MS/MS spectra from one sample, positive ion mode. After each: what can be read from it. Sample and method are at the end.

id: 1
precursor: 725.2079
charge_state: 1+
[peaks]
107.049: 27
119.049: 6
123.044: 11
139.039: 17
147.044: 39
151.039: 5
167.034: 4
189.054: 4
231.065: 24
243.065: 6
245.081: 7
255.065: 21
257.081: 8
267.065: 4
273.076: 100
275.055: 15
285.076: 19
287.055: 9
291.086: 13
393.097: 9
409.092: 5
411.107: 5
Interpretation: Likely formula C36H36O16 ([M+H]+, ion C36H37O16+). Class: Flavonoids. (p = 1.00). RT 167 s.
Candidates for C36H36O16 [M+H]+, with the chance of each: OCC1OC(OC2Cc3c(O)cc(O)c(C4c5c(O)cc(O)cc5OC(c5ccc(O)cc5)C4O)c3OC2c2ccc(O)c(O)c2)C(O)C(O)C1O (9%); OCC1OC(OC2C(c3ccc(O)cc3)Oc3cc(O)cc(O)c3C2c2c(O)cc(O)c3c2OC(c2ccc(O)c(O)c2)C(O)C3)C(O)C(O)C1O (4%); not listed (87%)
Peak formulas, by exact mass: m/z 411.107 C22H19O8+; m/z 409.092 C22H17O8+; m/z 393.097 C22H17O7+; m/z 291.086 C15H15O6+; m/z 287.055 C15H11O6+; m/z 285.076 C16H13O5+; m/z 275.055 C14H11O6+; m/z 273.076 C15H13O5+; m/z 267.065 C16H11O4+; m/z 257.081 C15H13O4+; m/z 255.065 C15H11O4+; m/z 245.081 C14H13O4+; m/z 243.065 C14H11O4+; m/z 231.065 C13H11O4+; m/z 189.054 C11H9O3+; m/z 167.034 C8H7O4+; m/z 151.039 C8H7O3+; m/z 147.044 C9H7O2+; m/z 139.039 C7H7O3+; m/z 123.044 C7H7O2+; m/z 119.049 C8H7O+; m/z 107.049 C7H7O+

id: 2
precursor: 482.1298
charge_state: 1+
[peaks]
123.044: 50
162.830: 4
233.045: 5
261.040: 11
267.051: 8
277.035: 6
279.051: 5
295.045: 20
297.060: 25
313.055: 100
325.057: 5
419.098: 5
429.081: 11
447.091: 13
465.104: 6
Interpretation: Likely formula C21H20O12 ([M+NH4]+, ion C21H24NO12+). Class: Flavonoids. (p = 0.99). RT 167 s.
Peak formulas, by exact mass: m/z 465.104 C21H21O12+; m/z 447.091 C21H19O11+; m/z 429.081 C21H17O10+; m/z 419.098 C20H19O10+; m/z 325.057 C14H13O9+; m/z 313.055 C13H13O9+; m/z 297.060 C13H13O8+; m/z 295.045 C13H11O8+; m/z 279.051 C13H11O7+; m/z 277.035 C13H9O7+; m/z 267.051 C12H11O7+; m/z 261.040 C13H9O6+; m/z 233.045 C12H9O5+; m/z 123.044 C7H7O2+

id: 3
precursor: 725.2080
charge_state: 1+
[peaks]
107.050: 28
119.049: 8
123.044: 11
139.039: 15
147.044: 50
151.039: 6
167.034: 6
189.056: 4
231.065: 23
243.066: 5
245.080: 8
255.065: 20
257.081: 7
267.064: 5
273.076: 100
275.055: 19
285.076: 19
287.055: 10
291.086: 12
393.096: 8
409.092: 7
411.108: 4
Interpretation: Likely formula C36H36O16 ([M+H]+, ion C36H37O16+). Class: Flavonoids. (p = 1.00). RT 168 s.
Candidates for C36H36O16 [M+H]+, with the chance of each: OCC1OC(OC2Cc3c(O)cc(O)c(C4c5c(O)cc(O)cc5OC(c5ccc(O)cc5)C4O)c3OC2c2ccc(O)c(O)c2)C(O)C(O)C1O (9%); OCC1OC(OC2C(c3ccc(O)cc3)Oc3cc(O)cc(O)c3C2c2c(O)cc(O)c3c2OC(c2ccc(O)c(O)c2)C(O)C3)C(O)C(O)C1O (4%); not listed (87%)
Peak formulas, by exact mass: m/z 411.108 C22H19O8+; m/z 409.092 C22H17O8+; m/z 393.096 C22H17O7+; m/z 291.086 C15H15O6+; m/z 287.055 C15H11O6+; m/z 285.076 C16H13O5+; m/z 275.055 C14H11O6+; m/z 273.076 C15H13O5+; m/z 257.081 C15H13O4+; m/z 255.065 C15H11O4+; m/z 245.080 C14H13O4+; m/z 243.066 C14H11O4+; m/z 231.065 C13H11O4+; m/z 167.034 C8H7O4+; m/z 151.039 C8H7O3+; m/z 147.044 C9H7O2+; m/z 139.039 C7H7O3+; m/z 123.044 C7H7O2+; m/z 119.049 C8H7O+; m/z 107.050 C7H7O+

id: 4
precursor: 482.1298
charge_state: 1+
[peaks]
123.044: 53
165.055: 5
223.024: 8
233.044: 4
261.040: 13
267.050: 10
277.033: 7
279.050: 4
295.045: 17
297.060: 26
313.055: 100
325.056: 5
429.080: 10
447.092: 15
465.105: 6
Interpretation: Likely formula C21H20O12 ([M+NH4]+, ion C21H24NO12+). Class: Flavonoids. (p = 0.99). RT 168 s.
Peak formulas, by exact mass: m/z 465.105 C21H21O12+; m/z 447.092 C21H19O11+; m/z 429.080 C21H17O10+; m/z 325.056 C14H13O9+; m/z 313.055 C13H13O9+; m/z 297.060 C13H13O8+; m/z 295.045 C13H11O8+; m/z 279.050 C13H11O7+; m/z 277.033 C13H9O7+; m/z 267.050 C12H11O7+; m/z 261.040 C13H9O6+; m/z 233.044 C12H9O5+; m/z 223.024 C10H7O6+; m/z 165.055 C9H9O3+; m/z 123.044 C7H7O2+

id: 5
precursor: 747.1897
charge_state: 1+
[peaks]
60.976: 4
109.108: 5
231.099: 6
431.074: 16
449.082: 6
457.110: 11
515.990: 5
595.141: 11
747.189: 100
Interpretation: Likely formula C36H36O16 ([M+Na]+, ion C36H36NaO16+). Class: Flavonoids. (p = 0.91). RT 168 s.
Peak formulas, by exact mass: m/z 747.189 C36H36NaO16+ precursor; m/z 595.141 C28H28NaO13+; m/z 457.110 C21H22NaO10+; m/z 431.074 C22H16NaO8+; m/z 231.099 C12H16NaO3+

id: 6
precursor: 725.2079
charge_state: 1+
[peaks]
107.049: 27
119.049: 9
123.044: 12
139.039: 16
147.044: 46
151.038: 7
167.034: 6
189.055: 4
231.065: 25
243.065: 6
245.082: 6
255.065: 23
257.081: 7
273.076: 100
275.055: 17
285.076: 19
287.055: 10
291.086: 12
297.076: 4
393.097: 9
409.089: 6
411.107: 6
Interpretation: Likely formula C36H36O16 ([M+H]+, ion C36H37O16+). Class: Flavonoids. (p = 1.00). RT 169 s.
Candidates for C36H36O16 [M+H]+, with the chance of each: OCC1OC(OC2Cc3c(O)cc(O)c(C4c5c(O)cc(O)cc5OC(c5ccc(O)cc5)C4O)c3OC2c2ccc(O)c(O)c2)C(O)C(O)C1O (9%); OCC1OC(OC2C(c3ccc(O)cc3)Oc3cc(O)cc(O)c3C2c2c(O)cc(O)c3c2OC(c2ccc(O)c(O)c2)C(O)C3)C(O)C(O)C1O (4%); not listed (87%)
Peak formulas, by exact mass: m/z 411.107 C22H19O8+; m/z 393.097 C22H17O7+; m/z 297.076 C17H13O5+; m/z 291.086 C15H15O6+; m/z 287.055 C15H11O6+; m/z 285.076 C16H13O5+; m/z 275.055 C14H11O6+; m/z 273.076 C15H13O5+; m/z 257.081 C15H13O4+; m/z 255.065 C15H11O4+; m/z 245.082 C14H13O4+; m/z 243.065 C14H11O4+; m/z 231.065 C13H11O4+; m/z 189.055 C11H9O3+; m/z 167.034 C8H7O4+; m/z 151.038 C8H7O3+; m/z 147.044 C9H7O2+; m/z 139.039 C7H7O3+; m/z 123.044 C7H7O2+; m/z 119.049 C8H7O+; m/z 107.049 C7H7O+

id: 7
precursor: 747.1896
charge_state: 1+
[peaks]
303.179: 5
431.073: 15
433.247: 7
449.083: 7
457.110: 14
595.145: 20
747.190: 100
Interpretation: Likely formula C36H36O16 ([M+Na]+, ion C36H36NaO16+). Class: Flavonoids. (p = 0.92). RT 169 s.
Peak formulas, by exact mass: m/z 747.190 C36H36NaO16+ precursor; m/z 457.110 C21H22NaO10+; m/z 431.073 C22H16NaO8+

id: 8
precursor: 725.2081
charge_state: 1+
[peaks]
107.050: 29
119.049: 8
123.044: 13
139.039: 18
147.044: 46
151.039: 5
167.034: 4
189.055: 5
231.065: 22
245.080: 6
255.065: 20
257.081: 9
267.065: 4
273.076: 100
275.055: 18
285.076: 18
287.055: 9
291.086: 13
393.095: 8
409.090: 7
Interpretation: Likely formula C36H36O16 ([M+H]+, ion C36H37O16+). Class: Flavonoids. (p = 1.00). RT 169 s.
Candidates for C36H36O16 [M+H]+, with the chance of each: OCC1OC(OC2Cc3c(O)cc(O)c(C4c5c(O)cc(O)cc5OC(c5ccc(O)cc5)C4O)c3OC2c2ccc(O)c(O)c2)C(O)C(O)C1O (9%); OCC1OC(OC2C(c3ccc(O)cc3)Oc3cc(O)cc(O)c3C2c2c(O)cc(O)c3c2OC(c2ccc(O)c(O)c2)C(O)C3)C(O)C(O)C1O (4%); not listed (87%)
Peak formulas, by exact mass: m/z 291.086 C15H15O6+; m/z 287.055 C15H11O6+; m/z 285.076 C16H13O5+; m/z 275.055 C14H11O6+; m/z 273.076 C15H13O5+; m/z 267.065 C16H11O4+; m/z 257.081 C15H13O4+; m/z 255.065 C15H11O4+; m/z 245.080 C14H13O4+; m/z 231.065 C13H11O4+; m/z 189.055 C11H9O3+; m/z 167.034 C8H7O4+; m/z 151.039 C8H7O3+; m/z 147.044 C9H7O2+; m/z 139.039 C7H7O3+; m/z 123.044 C7H7O2+; m/z 119.049 C8H7O+; m/z 107.050 C7H7O+

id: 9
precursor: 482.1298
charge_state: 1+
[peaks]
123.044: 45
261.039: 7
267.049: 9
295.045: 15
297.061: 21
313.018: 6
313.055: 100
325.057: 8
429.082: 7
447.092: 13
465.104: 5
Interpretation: Likely formula C21H20O12 ([M+NH4]+, ion C21H24NO12+). Class: Flavonoids. (p = 0.99). RT 170 s.
Peak formulas, by exact mass: m/z 465.104 C21H21O12+; m/z 447.092 C21H19O11+; m/z 429.082 C21H17O10+; m/z 325.057 C14H13O9+; m/z 313.055 C13H13O9+; m/z 313.018 C12H9O10+; m/z 297.061 C13H13O8+; m/z 295.045 C13H11O8+; m/z 267.049 C12H11O7+; m/z 261.039 C13H9O6+; m/z 123.044 C7H7O2+

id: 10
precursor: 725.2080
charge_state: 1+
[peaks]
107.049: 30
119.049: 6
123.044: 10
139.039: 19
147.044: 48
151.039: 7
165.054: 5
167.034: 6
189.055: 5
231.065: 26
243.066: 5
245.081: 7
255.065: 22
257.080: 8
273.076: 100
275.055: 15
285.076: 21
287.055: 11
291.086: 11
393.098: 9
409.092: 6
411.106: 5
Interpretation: Likely formula C36H36O16 ([M+H]+, ion C36H37O16+). Class: Flavonoids. (p = 1.00). RT 170 s.
Candidates for C36H36O16 [M+H]+, with the chance of each: OCC1OC(OC2Cc3c(O)cc(O)c(C4c5c(O)cc(O)cc5OC(c5ccc(O)cc5)C4O)c3OC2c2ccc(O)c(O)c2)C(O)C(O)C1O (9%); OCC1OC(OC2C(c3ccc(O)cc3)Oc3cc(O)cc(O)c3C2c2c(O)cc(O)c3c2OC(c2ccc(O)c(O)c2)C(O)C3)C(O)C(O)C1O (4%); not listed (87%)
Peak formulas, by exact mass: m/z 411.106 C22H19O8+; m/z 409.092 C22H17O8+; m/z 393.098 C22H17O7+; m/z 291.086 C15H15O6+; m/z 287.055 C15H11O6+; m/z 285.076 C16H13O5+; m/z 275.055 C14H11O6+; m/z 273.076 C15H13O5+; m/z 257.080 C15H13O4+; m/z 255.065 C15H11O4+; m/z 245.081 C14H13O4+; m/z 243.066 C14H11O4+; m/z 231.065 C13H11O4+; m/z 189.055 C11H9O3+; m/z 167.034 C8H7O4+; m/z 165.054 C9H9O3+; m/z 151.039 C8H7O3+; m/z 147.044 C9H7O2+; m/z 139.039 C7H7O3+; m/z 123.044 C7H7O2+; m/z 119.049 C8H7O+; m/z 107.049 C7H7O+

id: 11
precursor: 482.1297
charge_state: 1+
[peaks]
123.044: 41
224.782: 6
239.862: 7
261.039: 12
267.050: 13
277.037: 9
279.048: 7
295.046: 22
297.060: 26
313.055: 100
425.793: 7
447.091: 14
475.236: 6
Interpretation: Likely formula C21H20O12 ([M+NH4]+, ion C21H24NO12+). Class: Flavonoids. (p = 0.97). RT 170 s.
Peak formulas, by exact mass: m/z 447.091 C21H19O11+; m/z 313.055 C13H13O9+; m/z 297.060 C13H13O8+; m/z 295.046 C13H11O8+; m/z 267.050 C12H11O7+; m/z 261.039 C13H9O6+; m/z 123.044 C7H7O2+

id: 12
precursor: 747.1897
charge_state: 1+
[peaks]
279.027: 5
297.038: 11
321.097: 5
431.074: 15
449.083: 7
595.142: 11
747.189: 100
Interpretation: Likely formula C36H36O16 ([M+Na]+, ion C36H36NaO16+). Class: Flavonoids. (p = 0.95). RT 171 s.
Candidates for C36H36O16 [M+Na]+, with the chance of each: CC1OC(OC2C(c3ccc(O)c(O)c3)Oc3cc(O)cc(O)c3C2c2c(O)cc(O)c3c2OC(c2ccc(O)c(O)c2)C(O)C3)C(O)C(O)C1O (10%); not listed (90%)
Peak formulas, by exact mass: m/z 747.189 C36H36NaO16+ precursor; m/z 595.142 C28H28NaO13+; m/z 449.083 C22H18NaO9+; m/z 431.074 C22H16NaO8+; m/z 321.097 C16H17O7+; m/z 297.038 C14H10NaO6+; m/z 279.027 C14H8NaO5+

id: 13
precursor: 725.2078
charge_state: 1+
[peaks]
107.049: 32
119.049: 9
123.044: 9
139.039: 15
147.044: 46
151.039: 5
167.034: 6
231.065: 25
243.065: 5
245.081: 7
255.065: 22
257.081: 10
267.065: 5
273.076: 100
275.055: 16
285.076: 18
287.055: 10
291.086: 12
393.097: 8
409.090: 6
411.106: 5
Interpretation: Likely formula C36H36O16 ([M+H]+, ion C36H37O16+). Class: Flavonoids. (p = 1.00). RT 171 s.
Candidates for C36H36O16 [M+H]+, with the chance of each: OCC1OC(OC2Cc3c(O)cc(O)c(C4c5c(O)cc(O)cc5OC(c5ccc(O)cc5)C4O)c3OC2c2ccc(O)c(O)c2)C(O)C(O)C1O (9%); OCC1OC(OC2C(c3ccc(O)cc3)Oc3cc(O)cc(O)c3C2c2c(O)cc(O)c3c2OC(c2ccc(O)c(O)c2)C(O)C3)C(O)C(O)C1O (4%); not listed (87%)
Peak formulas, by exact mass: m/z 393.097 C22H17O7+; m/z 291.086 C15H15O6+; m/z 287.055 C15H11O6+; m/z 285.076 C16H13O5+; m/z 275.055 C14H11O6+; m/z 273.076 C15H13O5+; m/z 267.065 C16H11O4+; m/z 257.081 C15H13O4+; m/z 255.065 C15H11O4+; m/z 245.081 C14H13O4+; m/z 243.065 C14H11O4+; m/z 231.065 C13H11O4+; m/z 167.034 C8H7O4+; m/z 151.039 C8H7O3+; m/z 147.044 C9H7O2+; m/z 139.039 C7H7O3+; m/z 123.044 C7H7O2+; m/z 119.049 C8H7O+; m/z 107.049 C7H7O+

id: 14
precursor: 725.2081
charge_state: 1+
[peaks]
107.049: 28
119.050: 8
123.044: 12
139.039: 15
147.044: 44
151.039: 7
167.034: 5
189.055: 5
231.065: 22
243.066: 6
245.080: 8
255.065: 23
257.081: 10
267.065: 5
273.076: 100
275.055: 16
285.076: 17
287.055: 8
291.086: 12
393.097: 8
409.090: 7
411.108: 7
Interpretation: Likely formula C36H36O16 ([M+H]+, ion C36H37O16+). Class: Flavonoids. (p = 1.00). RT 172 s.
Candidates for C36H36O16 [M+H]+, with the chance of each: OCC1OC(OC2Cc3c(O)cc(O)c(C4c5c(O)cc(O)cc5OC(c5ccc(O)cc5)C4O)c3OC2c2ccc(O)c(O)c2)C(O)C(O)C1O (9%); OCC1OC(OC2C(c3ccc(O)cc3)Oc3cc(O)cc(O)c3C2c2c(O)cc(O)c3c2OC(c2ccc(O)c(O)c2)C(O)C3)C(O)C(O)C1O (4%); not listed (87%)
Peak formulas, by exact mass: m/z 411.108 C22H19O8+; m/z 393.097 C22H17O7+; m/z 291.086 C15H15O6+; m/z 287.055 C15H11O6+; m/z 285.076 C16H13O5+; m/z 275.055 C14H11O6+; m/z 273.076 C15H13O5+; m/z 267.065 C16H11O4+; m/z 257.081 C15H13O4+; m/z 255.065 C15H11O4+; m/z 245.080 C14H13O4+; m/z 243.066 C14H11O4+; m/z 231.065 C13H11O4+; m/z 189.055 C11H9O3+; m/z 167.034 C8H7O4+; m/z 151.039 C8H7O3+; m/z 147.044 C9H7O2+; m/z 139.039 C7H7O3+; m/z 123.044 C7H7O2+; m/z 119.050 C8H7O+; m/z 107.049 C7H7O+

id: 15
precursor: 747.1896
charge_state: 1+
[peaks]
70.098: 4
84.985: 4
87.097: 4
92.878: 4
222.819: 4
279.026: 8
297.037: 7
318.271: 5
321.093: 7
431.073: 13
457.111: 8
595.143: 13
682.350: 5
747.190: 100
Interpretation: Likely formula C36H36O16 ([M+Na]+, ion C36H36NaO16+). Class: Flavonoids. (p = 0.92). RT 172 s.
Candidates for C36H36O16 [M+Na]+, with the chance of each: CC1OC(OC2C(c3ccc(O)c(O)c3)Oc3cc(O)cc(O)c3C2c2c(O)cc(O)c3c2OC(c2ccc(O)c(O)c2)C(O)C3)C(O)C(O)C1O (10%); OCC1OC(OC2C(c3ccc(O)cc3)Oc3cc(O)cc(O)c3C2c2c(O)cc(O)c3c2OC(c2ccc(O)c(O)c2)C(O)C3)C(O)C(O)C1O (4%); not listed (86%)
Peak formulas, by exact mass: m/z 747.190 C36H36NaO16+ precursor; m/z 457.111 C21H22NaO10+; m/z 431.073 C22H16NaO8+; m/z 297.037 C14H10NaO6+; m/z 279.026 C14H8NaO5+

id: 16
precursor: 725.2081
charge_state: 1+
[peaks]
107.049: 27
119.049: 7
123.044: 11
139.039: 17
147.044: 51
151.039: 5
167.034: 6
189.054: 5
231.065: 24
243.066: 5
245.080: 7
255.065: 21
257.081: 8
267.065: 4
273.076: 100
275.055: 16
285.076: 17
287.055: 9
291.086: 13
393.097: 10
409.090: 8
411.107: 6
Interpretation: Likely formula C36H36O16 ([M+H]+, ion C36H37O16+). Class: Flavonoids. (p = 1.00). RT 172 s.
Candidates for C36H36O16 [M+H]+, with the chance of each: OCC1OC(OC2Cc3c(O)cc(O)c(C4c5c(O)cc(O)cc5OC(c5ccc(O)cc5)C4O)c3OC2c2ccc(O)c(O)c2)C(O)C(O)C1O (9%); OCC1OC(OC2C(c3ccc(O)cc3)Oc3cc(O)cc(O)c3C2c2c(O)cc(O)c3c2OC(c2ccc(O)c(O)c2)C(O)C3)C(O)C(O)C1O (4%); not listed (87%)
Peak formulas, by exact mass: m/z 411.107 C22H19O8+; m/z 393.097 C22H17O7+; m/z 291.086 C15H15O6+; m/z 287.055 C15H11O6+; m/z 285.076 C16H13O5+; m/z 275.055 C14H11O6+; m/z 273.076 C15H13O5+; m/z 267.065 C16H11O4+; m/z 257.081 C15H13O4+; m/z 255.065 C15H11O4+; m/z 245.080 C14H13O4+; m/z 243.066 C14H11O4+; m/z 231.065 C13H11O4+; m/z 189.054 C11H9O3+; m/z 167.034 C8H7O4+; m/z 151.039 C8H7O3+; m/z 147.044 C9H7O2+; m/z 139.039 C7H7O3+; m/z 123.044 C7H7O2+; m/z 119.049 C8H7O+; m/z 107.049 C7H7O+

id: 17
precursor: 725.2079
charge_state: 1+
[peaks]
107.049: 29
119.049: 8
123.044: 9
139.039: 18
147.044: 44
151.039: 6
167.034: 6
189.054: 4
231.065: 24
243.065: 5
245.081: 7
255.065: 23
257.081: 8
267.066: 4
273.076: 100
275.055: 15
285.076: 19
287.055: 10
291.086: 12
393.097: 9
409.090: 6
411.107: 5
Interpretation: Likely formula C36H36O16 ([M+H]+, ion C36H37O16+). Class: Flavonoids. (p = 1.00). RT 173 s.
Candidates for C36H36O16 [M+H]+, with the chance of each: OCC1OC(OC2Cc3c(O)cc(O)c(C4c5c(O)cc(O)cc5OC(c5ccc(O)cc5)C4O)c3OC2c2ccc(O)c(O)c2)C(O)C(O)C1O (9%); OCC1OC(OC2C(c3ccc(O)cc3)Oc3cc(O)cc(O)c3C2c2c(O)cc(O)c3c2OC(c2ccc(O)c(O)c2)C(O)C3)C(O)C(O)C1O (4%); not listed (87%)
Peak formulas, by exact mass: m/z 411.107 C22H19O8+; m/z 393.097 C22H17O7+; m/z 291.086 C15H15O6+; m/z 287.055 C15H11O6+; m/z 285.076 C16H13O5+; m/z 275.055 C14H11O6+; m/z 273.076 C15H13O5+; m/z 267.066 C16H11O4+; m/z 257.081 C15H13O4+; m/z 255.065 C15H11O4+; m/z 245.081 C14H13O4+; m/z 243.065 C14H11O4+; m/z 231.065 C13H11O4+; m/z 189.054 C11H9O3+; m/z 167.034 C8H7O4+; m/z 151.039 C8H7O3+; m/z 147.044 C9H7O2+; m/z 139.039 C7H7O3+; m/z 123.044 C7H7O2+; m/z 119.049 C8H7O+; m/z 107.049 C7H7O+

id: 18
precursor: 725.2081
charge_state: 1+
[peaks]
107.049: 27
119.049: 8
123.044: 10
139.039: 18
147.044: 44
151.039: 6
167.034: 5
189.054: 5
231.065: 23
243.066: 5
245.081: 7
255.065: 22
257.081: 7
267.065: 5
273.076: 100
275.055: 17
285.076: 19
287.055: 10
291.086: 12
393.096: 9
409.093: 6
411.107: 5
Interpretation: Likely formula C36H36O16 ([M+H]+, ion C36H37O16+). Class: Flavonoids. (p = 1.00). RT 174 s.
Candidates for C36H36O16 [M+H]+, with the chance of each: OCC1OC(OC2Cc3c(O)cc(O)c(C4c5c(O)cc(O)cc5OC(c5ccc(O)cc5)C4O)c3OC2c2ccc(O)c(O)c2)C(O)C(O)C1O (9%); OCC1OC(OC2C(c3ccc(O)cc3)Oc3cc(O)cc(O)c3C2c2c(O)cc(O)c3c2OC(c2ccc(O)c(O)c2)C(O)C3)C(O)C(O)C1O (4%); not listed (87%)
Peak formulas, by exact mass: m/z 411.107 C22H19O8+; m/z 409.093 C22H17O8+; m/z 393.096 C22H17O7+; m/z 291.086 C15H15O6+; m/z 287.055 C15H11O6+; m/z 285.076 C16H13O5+; m/z 275.055 C14H11O6+; m/z 273.076 C15H13O5+; m/z 267.065 C16H11O4+; m/z 257.081 C15H13O4+; m/z 255.065 C15H11O4+; m/z 245.081 C14H13O4+; m/z 243.066 C14H11O4+; m/z 231.065 C13H11O4+; m/z 189.054 C11H9O3+; m/z 167.034 C8H7O4+; m/z 151.039 C8H7O3+; m/z 147.044 C9H7O2+; m/z 139.039 C7H7O3+; m/z 123.044 C7H7O2+; m/z 119.049 C8H7O+; m/z 107.049 C7H7O+

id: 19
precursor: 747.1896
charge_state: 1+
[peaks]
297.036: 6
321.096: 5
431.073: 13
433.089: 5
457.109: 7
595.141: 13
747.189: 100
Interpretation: Likely formula C36H36O16 ([M+Na]+, ion C36H36NaO16+). Class: Flavonoids. (p = 0.94). RT 174 s.
Candidates for C36H36O16 [M+Na]+, with the chance of each: CC1OC(OC2C(c3ccc(O)c(O)c3)Oc3cc(O)cc(O)c3C2c2c(O)cc(O)c3c2OC(c2ccc(O)c(O)c2)C(O)C3)C(O)C(O)C1O (10%); not listed (90%)
Peak formulas, by exact mass: m/z 747.189 C36H36NaO16+ precursor; m/z 595.141 C28H28NaO13+; m/z 457.109 C21H22NaO10+; m/z 433.089 C22H18NaO8+; m/z 431.073 C22H16NaO8+; m/z 321.096 C14H18NaO7+; m/z 297.036 C14H10NaO6+

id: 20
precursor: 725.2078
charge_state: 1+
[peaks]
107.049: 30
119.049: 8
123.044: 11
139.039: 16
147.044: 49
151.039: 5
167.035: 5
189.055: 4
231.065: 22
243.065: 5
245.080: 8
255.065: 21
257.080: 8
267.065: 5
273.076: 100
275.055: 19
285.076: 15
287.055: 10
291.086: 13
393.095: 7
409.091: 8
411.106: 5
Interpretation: Likely formula C36H36O16 ([M+H]+, ion C36H37O16+). Class: Flavonoids. (p = 1.00). RT 174 s.
Candidates for C36H36O16 [M+H]+, with the chance of each: OCC1OC(OC2Cc3c(O)cc(O)c(C4c5c(O)cc(O)cc5OC(c5ccc(O)cc5)C4O)c3OC2c2ccc(O)c(O)c2)C(O)C(O)C1O (9%); OCC1OC(OC2C(c3ccc(O)cc3)Oc3cc(O)cc(O)c3C2c2c(O)cc(O)c3c2OC(c2ccc(O)c(O)c2)C(O)C3)C(O)C(O)C1O (4%); not listed (87%)
Peak formulas, by exact mass: m/z 409.091 C22H17O8+; m/z 291.086 C15H15O6+; m/z 287.055 C15H11O6+; m/z 285.076 C16H13O5+; m/z 275.055 C14H11O6+; m/z 273.076 C15H13O5+; m/z 267.065 C16H11O4+; m/z 255.065 C15H11O4+; m/z 245.080 C14H13O4+; m/z 243.065 C14H11O4+; m/z 231.065 C13H11O4+; m/z 189.055 C11H9O3+; m/z 167.035 C8H7O4+; m/z 151.039 C8H7O3+; m/z 147.044 C9H7O2+; m/z 139.039 C7H7O3+; m/z 123.044 C7H7O2+; m/z 119.049 C8H7O+; m/z 107.049 C7H7O+

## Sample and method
Species: Anthurium andraeanum
Mass spectrometer: Orbitrap Fusion
Sample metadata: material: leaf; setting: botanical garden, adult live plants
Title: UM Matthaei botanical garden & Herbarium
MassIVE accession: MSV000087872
